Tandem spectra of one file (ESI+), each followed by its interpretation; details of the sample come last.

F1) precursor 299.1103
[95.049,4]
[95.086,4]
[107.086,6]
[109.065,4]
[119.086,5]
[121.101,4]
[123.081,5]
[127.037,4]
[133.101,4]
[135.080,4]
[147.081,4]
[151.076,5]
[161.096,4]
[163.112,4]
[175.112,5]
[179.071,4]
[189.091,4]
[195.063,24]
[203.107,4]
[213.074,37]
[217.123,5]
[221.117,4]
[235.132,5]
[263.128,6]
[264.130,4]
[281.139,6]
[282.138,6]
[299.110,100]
Peaks explained: 213.074 C8H14NaO5+, 195.063 C8H12NaO4+, 151.076 C9H11O2+, 123.081 C8H11O+, 119.086 C9H11+, 107.086 C8H11+. Ion C12H20NaO7+, likely [M+Na]+ of C12H20O7; structure open. Retention 306 s.
Candidates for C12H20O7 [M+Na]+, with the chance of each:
49% 3R-[3R-(3R-Hydroxybutyryloxy)-butyryloxy)buteric acid, CC(O)CC(=O)OC(C)CC(=O)OC(C)CC(=O)O
51% something else

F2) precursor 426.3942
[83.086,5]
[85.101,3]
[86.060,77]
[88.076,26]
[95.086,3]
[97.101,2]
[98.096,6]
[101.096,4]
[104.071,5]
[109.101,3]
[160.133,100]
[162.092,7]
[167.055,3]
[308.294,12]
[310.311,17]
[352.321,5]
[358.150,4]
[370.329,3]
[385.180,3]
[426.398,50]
Fragments: 160.133 C8H18NO2+, 86.060 C4H8NO+. Ion formula C26H52NO3+; adduct and structure open. Retention 776 s.

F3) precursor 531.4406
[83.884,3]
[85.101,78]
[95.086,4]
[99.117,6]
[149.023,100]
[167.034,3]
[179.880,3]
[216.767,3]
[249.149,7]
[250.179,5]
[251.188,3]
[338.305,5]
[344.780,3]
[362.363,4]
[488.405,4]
Ion formula C34H59O4+; adduct and structure open. Retention 705 s.

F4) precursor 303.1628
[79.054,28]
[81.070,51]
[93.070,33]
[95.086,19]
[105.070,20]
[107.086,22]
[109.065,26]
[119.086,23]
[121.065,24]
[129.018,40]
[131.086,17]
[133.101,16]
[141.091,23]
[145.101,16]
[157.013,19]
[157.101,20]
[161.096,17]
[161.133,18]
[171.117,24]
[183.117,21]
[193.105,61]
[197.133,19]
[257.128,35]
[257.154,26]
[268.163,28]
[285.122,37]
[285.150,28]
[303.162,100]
Ion formula C15H27O4S+; adduct and structure open. Another ion of the same compound would help confirm this. Retention 362 s.

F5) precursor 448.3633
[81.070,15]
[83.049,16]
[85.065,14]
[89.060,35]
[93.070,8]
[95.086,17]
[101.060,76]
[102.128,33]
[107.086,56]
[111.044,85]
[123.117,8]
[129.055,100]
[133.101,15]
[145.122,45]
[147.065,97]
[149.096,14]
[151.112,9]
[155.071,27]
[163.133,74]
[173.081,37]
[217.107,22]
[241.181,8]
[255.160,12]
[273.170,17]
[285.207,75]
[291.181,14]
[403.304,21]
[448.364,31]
Fragment formulas: 147.065 C6H11O4+, 129.055 C6H9O3+, 111.044 C6H7O2+. Ion formula C24H50NO6+; adduct and structure open. Retention 669 s.

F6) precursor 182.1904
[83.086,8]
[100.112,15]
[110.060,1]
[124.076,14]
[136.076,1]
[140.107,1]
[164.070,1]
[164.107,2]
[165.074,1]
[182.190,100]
Assigned ions: 100.112 C6H14N+, 83.086 C6H11+. Ion formula C12H24N+; adduct and structure open. Retention 276 s.

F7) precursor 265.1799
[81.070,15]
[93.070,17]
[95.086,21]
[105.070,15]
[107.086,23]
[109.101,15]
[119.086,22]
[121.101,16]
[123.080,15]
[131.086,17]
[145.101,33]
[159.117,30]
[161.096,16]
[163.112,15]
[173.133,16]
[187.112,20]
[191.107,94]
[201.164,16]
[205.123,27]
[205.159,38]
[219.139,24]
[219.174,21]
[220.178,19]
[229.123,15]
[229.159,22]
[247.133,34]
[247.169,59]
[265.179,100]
Fragments: 247.169 C16H23O2+, 205.159 C14H21O+, 191.107 C12H15O2+, 145.101 C11H13+. Level 3: related to the [M+H]+ ion of 1,7,7-Trimethyl-1,2,3,3a,5a,6,7,8-Octahydrocyclopenta[c]pentalene-4-Carboxylic Acid, CC1CCC2C(C(=O)O)=CC3CC(C)(C)CC132, with +CH2O (+30.0106 Da). (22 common, 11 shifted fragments) Ion C16H25O3+, neutral C16H24O3. Treat the relationship as a lead only. Retention 469 s.

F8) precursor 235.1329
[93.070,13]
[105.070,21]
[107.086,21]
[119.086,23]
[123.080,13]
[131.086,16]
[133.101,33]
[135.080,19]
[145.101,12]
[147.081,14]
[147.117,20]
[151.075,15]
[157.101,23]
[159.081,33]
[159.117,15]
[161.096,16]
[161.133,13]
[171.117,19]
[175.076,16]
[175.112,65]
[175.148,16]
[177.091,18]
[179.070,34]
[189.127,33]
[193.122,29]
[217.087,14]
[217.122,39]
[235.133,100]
Fragments: 217.122 C14H17O2+, 179.070 C10H11O3+, 175.112 C12H15O+. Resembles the [M+H]+ spectrum of Terrecyclic Acid (C=C1C(=O)CC2C3CCC(C(=O)O)C12CC3(C)C, m/z 249.1485); the precursor differs by -CH2. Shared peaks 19, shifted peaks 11. That gives C14H18O3 ([M+H]+). The scaffold is a hypothesis. Retention 420 s.

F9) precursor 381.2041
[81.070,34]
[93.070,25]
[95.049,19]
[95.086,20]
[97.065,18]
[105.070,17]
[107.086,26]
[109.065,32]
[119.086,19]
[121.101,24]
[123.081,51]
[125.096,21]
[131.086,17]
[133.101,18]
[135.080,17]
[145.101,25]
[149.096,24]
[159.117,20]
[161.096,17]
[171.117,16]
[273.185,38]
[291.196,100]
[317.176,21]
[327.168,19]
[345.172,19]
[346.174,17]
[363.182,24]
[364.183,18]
Ion formula C22H30NaO4+; adduct and structure open. Another ion of the same compound would help confirm this. Retention 400 s.

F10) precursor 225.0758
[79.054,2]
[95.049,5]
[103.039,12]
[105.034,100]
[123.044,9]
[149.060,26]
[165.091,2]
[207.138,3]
Fragment formulas: 149.060 C9H9O2+, 105.034 C7H5O+, 103.039 C4H7O3+. Ion C11H13O5+, likely [M+H]+ of C11H12O5; structure open. Retention 368 s.

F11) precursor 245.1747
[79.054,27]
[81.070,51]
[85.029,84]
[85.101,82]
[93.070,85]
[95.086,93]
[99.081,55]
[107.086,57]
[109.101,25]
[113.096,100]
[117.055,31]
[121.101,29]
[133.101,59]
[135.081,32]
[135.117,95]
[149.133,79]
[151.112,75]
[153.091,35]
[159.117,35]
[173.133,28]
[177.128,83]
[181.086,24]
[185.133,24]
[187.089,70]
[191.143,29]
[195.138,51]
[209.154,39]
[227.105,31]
Assigned ions: 177.128 C12H17O+, 135.117 C10H15+, 113.096 C7H13O+, 95.086 C7H11+, 93.070 C7H9+, 85.029 C4H5O2+. Ion C13H25O4+, likely [M+H]+ of C13H24O4; structure open. Retention 482 s.

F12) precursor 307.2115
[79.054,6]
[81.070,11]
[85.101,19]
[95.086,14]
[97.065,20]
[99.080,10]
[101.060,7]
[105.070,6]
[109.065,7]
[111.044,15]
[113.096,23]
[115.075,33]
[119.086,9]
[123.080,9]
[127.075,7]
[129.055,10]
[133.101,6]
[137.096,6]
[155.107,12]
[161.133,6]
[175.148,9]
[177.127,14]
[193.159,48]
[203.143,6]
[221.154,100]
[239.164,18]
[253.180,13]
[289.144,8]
Ion formula C15H31O6+; adduct and structure open. Another ion of the same compound would help confirm this. Retention 370 s.

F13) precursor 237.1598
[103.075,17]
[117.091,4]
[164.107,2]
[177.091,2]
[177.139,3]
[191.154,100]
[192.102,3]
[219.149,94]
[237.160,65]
Peaks explained: 219.149 C13H19N2O+, 191.154 C12H19N2+, 103.075 C5H11O2+. Ion C13H21N2O2+, likely [M+H]+ of C13H20N2O2; structure open. Retention 234 s.

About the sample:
Source given for the study: environmental samples
Acquired on: Q Exactive
Study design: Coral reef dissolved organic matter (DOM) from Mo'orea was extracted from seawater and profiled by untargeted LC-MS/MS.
Setting: coral reef, Mo'orea
Material: seawater DOM (PPL extract)
Method: Q Exactive LC-MS/MS, PPL extract
Data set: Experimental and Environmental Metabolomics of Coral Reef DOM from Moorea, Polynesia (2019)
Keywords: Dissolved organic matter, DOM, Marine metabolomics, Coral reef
